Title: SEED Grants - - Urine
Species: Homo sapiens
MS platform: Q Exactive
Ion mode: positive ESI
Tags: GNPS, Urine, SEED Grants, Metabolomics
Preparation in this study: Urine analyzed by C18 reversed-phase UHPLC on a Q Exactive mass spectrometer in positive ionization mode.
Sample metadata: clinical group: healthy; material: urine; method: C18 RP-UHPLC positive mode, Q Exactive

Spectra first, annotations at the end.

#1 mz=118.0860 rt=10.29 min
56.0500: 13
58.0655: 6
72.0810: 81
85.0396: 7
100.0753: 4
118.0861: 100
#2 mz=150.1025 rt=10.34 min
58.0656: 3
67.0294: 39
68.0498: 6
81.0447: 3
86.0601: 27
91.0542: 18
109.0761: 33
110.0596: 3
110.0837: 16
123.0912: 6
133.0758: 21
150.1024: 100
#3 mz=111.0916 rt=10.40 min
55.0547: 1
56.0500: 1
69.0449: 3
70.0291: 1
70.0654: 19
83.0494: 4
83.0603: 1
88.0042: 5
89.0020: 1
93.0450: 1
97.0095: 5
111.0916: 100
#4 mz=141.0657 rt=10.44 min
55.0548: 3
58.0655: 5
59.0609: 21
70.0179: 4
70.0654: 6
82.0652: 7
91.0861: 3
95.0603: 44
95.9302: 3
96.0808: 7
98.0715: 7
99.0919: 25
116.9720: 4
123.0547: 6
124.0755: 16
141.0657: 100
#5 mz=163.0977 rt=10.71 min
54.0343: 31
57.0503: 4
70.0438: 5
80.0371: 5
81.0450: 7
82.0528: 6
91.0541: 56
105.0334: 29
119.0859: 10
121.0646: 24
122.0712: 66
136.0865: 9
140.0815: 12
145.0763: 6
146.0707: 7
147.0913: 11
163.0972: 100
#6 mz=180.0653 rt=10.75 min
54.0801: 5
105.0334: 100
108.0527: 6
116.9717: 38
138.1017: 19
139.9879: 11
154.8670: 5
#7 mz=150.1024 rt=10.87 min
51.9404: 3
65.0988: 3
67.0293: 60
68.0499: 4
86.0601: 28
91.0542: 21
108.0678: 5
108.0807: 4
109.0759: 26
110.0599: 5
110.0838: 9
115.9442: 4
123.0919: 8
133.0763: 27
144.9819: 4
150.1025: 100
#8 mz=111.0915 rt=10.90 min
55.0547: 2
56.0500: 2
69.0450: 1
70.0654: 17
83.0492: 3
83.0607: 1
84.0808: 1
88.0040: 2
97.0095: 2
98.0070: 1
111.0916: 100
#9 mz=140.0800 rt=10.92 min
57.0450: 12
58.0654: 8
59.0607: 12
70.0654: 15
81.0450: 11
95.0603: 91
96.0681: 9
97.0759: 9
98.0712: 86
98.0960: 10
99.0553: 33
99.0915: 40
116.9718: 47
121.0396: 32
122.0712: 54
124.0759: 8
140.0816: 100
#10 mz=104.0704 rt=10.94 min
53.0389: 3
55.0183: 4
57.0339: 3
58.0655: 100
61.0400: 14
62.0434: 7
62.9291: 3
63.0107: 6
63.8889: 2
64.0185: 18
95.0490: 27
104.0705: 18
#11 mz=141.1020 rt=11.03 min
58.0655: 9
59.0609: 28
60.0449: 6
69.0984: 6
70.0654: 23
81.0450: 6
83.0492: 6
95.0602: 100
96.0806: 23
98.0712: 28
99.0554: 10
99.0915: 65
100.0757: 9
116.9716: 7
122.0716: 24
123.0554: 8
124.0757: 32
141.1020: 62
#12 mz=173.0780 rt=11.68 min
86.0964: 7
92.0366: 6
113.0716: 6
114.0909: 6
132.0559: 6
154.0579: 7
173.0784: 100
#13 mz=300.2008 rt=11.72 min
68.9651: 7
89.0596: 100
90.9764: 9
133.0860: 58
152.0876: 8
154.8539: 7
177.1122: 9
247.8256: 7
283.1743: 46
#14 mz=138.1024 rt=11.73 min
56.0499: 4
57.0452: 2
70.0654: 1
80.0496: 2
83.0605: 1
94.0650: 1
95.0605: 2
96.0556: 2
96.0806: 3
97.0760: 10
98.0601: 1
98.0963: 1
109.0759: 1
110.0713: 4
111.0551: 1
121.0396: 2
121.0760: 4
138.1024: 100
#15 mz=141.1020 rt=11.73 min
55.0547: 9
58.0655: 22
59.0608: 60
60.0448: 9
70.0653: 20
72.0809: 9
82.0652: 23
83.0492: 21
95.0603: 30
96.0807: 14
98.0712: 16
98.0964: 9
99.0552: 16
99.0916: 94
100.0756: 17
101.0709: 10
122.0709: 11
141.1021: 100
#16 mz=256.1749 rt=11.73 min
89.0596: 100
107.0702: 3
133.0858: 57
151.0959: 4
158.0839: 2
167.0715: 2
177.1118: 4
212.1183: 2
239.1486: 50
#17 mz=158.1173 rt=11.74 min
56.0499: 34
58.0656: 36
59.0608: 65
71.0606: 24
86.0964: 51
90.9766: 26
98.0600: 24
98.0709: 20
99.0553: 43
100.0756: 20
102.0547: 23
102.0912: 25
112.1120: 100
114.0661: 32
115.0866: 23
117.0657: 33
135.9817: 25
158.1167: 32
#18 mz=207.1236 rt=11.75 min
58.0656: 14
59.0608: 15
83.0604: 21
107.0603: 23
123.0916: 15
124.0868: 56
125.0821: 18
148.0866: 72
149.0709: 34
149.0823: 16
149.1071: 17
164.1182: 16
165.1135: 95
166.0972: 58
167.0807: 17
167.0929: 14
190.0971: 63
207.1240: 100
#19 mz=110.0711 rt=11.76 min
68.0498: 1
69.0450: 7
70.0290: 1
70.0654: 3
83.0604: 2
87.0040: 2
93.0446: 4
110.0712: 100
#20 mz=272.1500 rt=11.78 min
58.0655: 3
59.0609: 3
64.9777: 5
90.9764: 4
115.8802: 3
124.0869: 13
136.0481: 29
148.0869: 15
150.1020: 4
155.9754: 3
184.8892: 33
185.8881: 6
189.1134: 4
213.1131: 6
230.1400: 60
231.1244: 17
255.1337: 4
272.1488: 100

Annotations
1 (118.0860): Composition C5H12NO2+; not identified further.
Peak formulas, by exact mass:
56.0500 C3H6N+ loss of C2H6O2
58.0655 C3H8N+ loss of C2H4O2
72.0810 C4H10N+ loss of CH2O2
100.0753 C5H10NO+ loss of H2O
118.0861 C5H12NO2+ precursor
2 (150.1025): Composition C8H12N3+; not identified further.
Peak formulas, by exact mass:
58.0656 C3H8N+ loss of C5H4N2
67.0294 C3H3N2+ loss of C5H9N
68.0498 C4H6N+ loss of C4H6N2
81.0447 C4H5N2+ loss of C4H7N
91.0542 C7H7+ loss of CH5N3
109.0761 C6H9N2+ loss of C2H3N
123.0912 C7H11N2+ loss of HCN
133.0758 C8H9N2+ loss of NH3
150.1024 C8H12N3+ precursor
3 (111.0916): Composition C6H11N2+; not identified further.
Peak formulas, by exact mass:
55.0547 C4H7+ loss of C2H4N2
56.0500 C3H6N+ loss of C3H5N
69.0449 C3H5N2+ loss of C3H6
70.0654 C4H8N+ loss of C2H3N
83.0603 C4H7N2+ loss of C2H4
111.0916 C6H11N2+ precursor
4 (141.0657): Ion C6H9N2O2+, likely [M+H]+ of C6H8N2O2; structure open.
Peak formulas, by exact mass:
55.0548 C4H7+ loss of C2H2N2O2
58.0655 C3H8N+ loss of C3HNO2
59.0609 C2H7N2+ loss of C4H2O2
70.0654 C4H8N+ loss of C2HNO2
82.0652 C5H8N+ loss of CHNO2
95.0603 C5H7N2+ loss of CH2O2
123.0547 C6H7N2O+ loss of H2O
141.0657 C6H9N2O2+ precursor
Possible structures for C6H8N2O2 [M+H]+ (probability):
44% Methylimidazoleacetic acid, Cn1cnc(CC(=O)O)c1
8% imidazole propionate, O=C(O)CCc1c[nH]cn1
48% other
5 (163.0977): Composition C8H11N4+; not identified further.
Peak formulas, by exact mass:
54.0343 C3H4N+
81.0450 C4H5N2+ loss of C4H6N2
122.0712 C6H8N3+ loss of C2H3N
136.0865 C7H10N3+ loss of HCN
146.0707 C8H8N3+ loss of NH3
163.0972 C8H11N4+ precursor
6 (180.0653): Composition C9H10NO3+; not identified further.
Peak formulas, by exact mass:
105.0334 C7H5O+ loss of C2H5NO2
7 (150.1024): Composition C8H12N3+; not identified further.
Peak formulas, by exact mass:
67.0293 C3H3N2+ loss of C5H9N
68.0499 C4H6N+ loss of C4H6N2
91.0542 C7H7+ loss of CH5N3
108.0807 C7H10N+ loss of CH2N2
109.0759 C6H9N2+ loss of C2H3N
123.0919 C7H11N2+ loss of HCN
133.0763 C8H9N2+ loss of NH3
150.1025 C8H12N3+ precursor
8 (111.0915): Composition C6H11N2+; not identified further.
Peak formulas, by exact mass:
55.0547 C4H7+ loss of C2H4N2
56.0500 C3H6N+ loss of C3H5N
69.0450 C3H5N2+ loss of C3H6
70.0654 C4H8N+ loss of C2H3N
83.0607 C4H7N2+ loss of C2H4
84.0808 C5H10N+ loss of HCN
111.0916 C6H11N2+ precursor
9 (140.0800): Composition C6H10N3O+; not identified further.
Peak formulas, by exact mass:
57.0450 C2H5N2+ loss of C4H5NO
58.0654 C3H8N+ loss of C3H2N2O
59.0607 C2H7N2+ loss of C4H3NO
70.0654 C4H8N+ loss of C2H2N2O
81.0450 C4H5N2+ loss of C2H5NO
95.0603 C5H7N2+ loss of CH3NO
97.0759 C5H9N2+ loss of HNCO
98.0712 C4H8N3+ loss of C2H2O
99.0553 C4H7N2O+ loss of C2H3N
122.0712 C6H8N3+ loss of H2O
140.0816 C6H10N3O+ precursor
10 (104.0704): Ion C4H10NO2+, likely [M+H]+ of C4H9NO2; structure open.
Peak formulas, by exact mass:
58.0655 C3H8N+ loss of CH2O2
104.0705 C4H10NO2+ precursor
Possible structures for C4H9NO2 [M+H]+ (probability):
21% 2-aminobutyric acid, CCC(N)C(=O)O
8% Dimethylglycine, CN(C)CC(=O)O
71% other
11 (141.1020): Composition C7H13N2O+; not identified further.
Peak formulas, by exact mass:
58.0655 C3H8N+ loss of C4H5NO
59.0609 C2H7N2+ loss of C5H6O
60.0449 C2H6NO+ loss of C5H7N
70.0654 C4H8N+ loss of C3H5NO
81.0450 C4H5N2+ loss of C3H8O
83.0492 C5H7O+ loss of C2H6N2
95.0602 C5H7N2+ loss of C2H6O
96.0806 C6H10N+ loss of CH3NO
99.0554 C4H7N2O+ loss of C3H6
99.0915 C5H11N2+ loss of C2H2O
124.0757 C7H10NO+ loss of NH3
141.1020 C7H13N2O+ precursor
12 (173.0780): Not annotated.
13 (300.2008): [M+NH4]+ of C12H26O7: Hexaethylene glycol, OCCOCCOCCOCCOCCOCCO, or an isomer much like it.
Peak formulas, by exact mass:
89.0596 C4H9O2+
133.0860 C6H13O3+
283.1743 C12H27O7+ loss of NH3
Possible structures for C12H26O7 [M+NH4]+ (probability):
46% Hexaethylene glycol, OCCOCCOCCOCCOCCOCCO
54% other
14 (138.1024): Composition C7H12N3+; not identified further.
Peak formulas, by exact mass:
56.0499 C3H6N+ loss of C4H6N2
57.0452 C2H5N2+ loss of C5H7N
70.0654 C4H8N+ loss of C3H4N2
80.0496 C5H6N+ loss of C2H6N2
83.0605 C4H7N2+ loss of C3H5N
94.0650 C6H8N+ loss of CH4N2
95.0605 C5H7N2+ loss of C2H5N
96.0556 C4H6N3+ loss of C3H6
96.0806 C6H10N+ loss of CH2N2
97.0760 C5H9N2+ loss of C2H3N
98.0963 C6H12N+ loss of CN2
109.0759 C6H9N2+ loss of CH3N
110.0713 C5H8N3+ loss of C2H4
121.0760 C7H9N2+ loss of NH3
138.1024 C7H12N3+ precursor
15 (141.1020): Composition C7H13N2O+; not identified further.
Peak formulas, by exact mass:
55.0547 C4H7+ loss of C3H6N2O
58.0655 C3H8N+ loss of C4H5NO
59.0608 C2H7N2+ loss of C5H6O
60.0448 C2H6NO+ loss of C5H7N
70.0653 C4H8N+ loss of C3H5NO
72.0809 C4H10N+ loss of C3H3NO
82.0652 C5H8N+ loss of C2H5NO
83.0492 C5H7O+ loss of C2H6N2
95.0603 C5H7N2+ loss of C2H6O
96.0807 C6H10N+ loss of CH3NO
98.0964 C6H12N+ loss of HNCO
99.0552 C4H7N2O+ loss of C3H6
99.0916 C5H11N2+ loss of C2H2O
100.0756 C5H10NO+ loss of C2H3N
101.0709 C4H9N2O+ loss of C3H4
141.1021 C7H13N2O+ precursor
16 (256.1749): pentaethylene glycol, OCCOCCOCCOCCOCCO; C10H22O6, [M+NH4]+. No standard was run.
Peak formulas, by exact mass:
89.0596 C4H9O2+ (piece *CCOCCO)
133.0858 C6H13O3+ (piece *CCOCCOCCO)
239.1486 C10H23O6+ loss of NH3
Possible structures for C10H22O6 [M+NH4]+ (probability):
91% pentaethylene glycol, OCCOCCOCCOCCOCCO
9% other
17 (158.1173): Ion C8H16NO2+, likely [M+H]+ of C8H15NO2; structure open.
Peak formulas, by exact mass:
56.0499 C3H6N+
58.0656 C3H8N+
86.0964 C5H12N+ loss of C3H4O2
98.0600 C5H8NO+ loss of C3H8O
100.0756 C5H10NO+ loss of C3H6O
102.0547 C4H8NO2+ loss of C4H8
102.0912 C5H12NO+ loss of C3H4O
112.1120 C7H14N+ loss of CH2O2
158.1167 C8H16NO2+ precursor
18 (207.1236): Composition C10H15N4O+; not identified further.
Peak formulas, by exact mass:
58.0656 C3H8N+
59.0608 C2H7N2+
83.0604 C4H7N2+
107.0603 C6H7N2+
123.0916 C7H11N2+ loss of C3H4N2O
124.0868 C6H10N3+ loss of C4H5NO
125.0821 C5H9N4+ loss of C5H6O
148.0866 C8H10N3+ loss of C2H5NO
149.0709 C8H9N2O+ loss of C2H6N2
149.0823 C7H9N4+ loss of C3H6O
149.1071 C9H13N2+ loss of CH2N2O
164.1182 C9H14N3+ loss of HNCO
165.1135 C8H13N4+ loss of C2H2O
166.0972 C8H12N3O+ loss of C2H3N
167.0929 C7H11N4O+ loss of C3H4
190.0971 C10H12N3O+ loss of NH3
207.1240 C10H15N4O+ precursor
19 (110.0711): Composition C5H8N3+; not identified further.
Peak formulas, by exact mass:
68.0498 C4H6N+ loss of CH2N2
69.0450 C3H5N2+ loss of C2H3N
70.0654 C4H8N+ loss of CN2
83.0604 C4H7N2+ loss of HCN
93.0446 C5H5N2+ loss of NH3
110.0712 C5H8N3+ precursor
20 (272.1500): Composition C14H18N5O+; not identified further. Another ion of the same compound would help confirm this.
Peak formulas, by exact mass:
58.0655 C3H8N+
59.0609 C2H7N2+
124.0869 C6H10N3+
148.0869 C8H10N3+
150.1020 C8H12N3+
189.1134 C10H13N4+ loss of C4H5NO
213.1131 C12H13N4+ loss of C2H5NO
230.1400 C12H16N5+ loss of C2H2O
231.1244 C12H15N4O+ loss of C2H3N
272.1488 C14H18N5O+ precursor
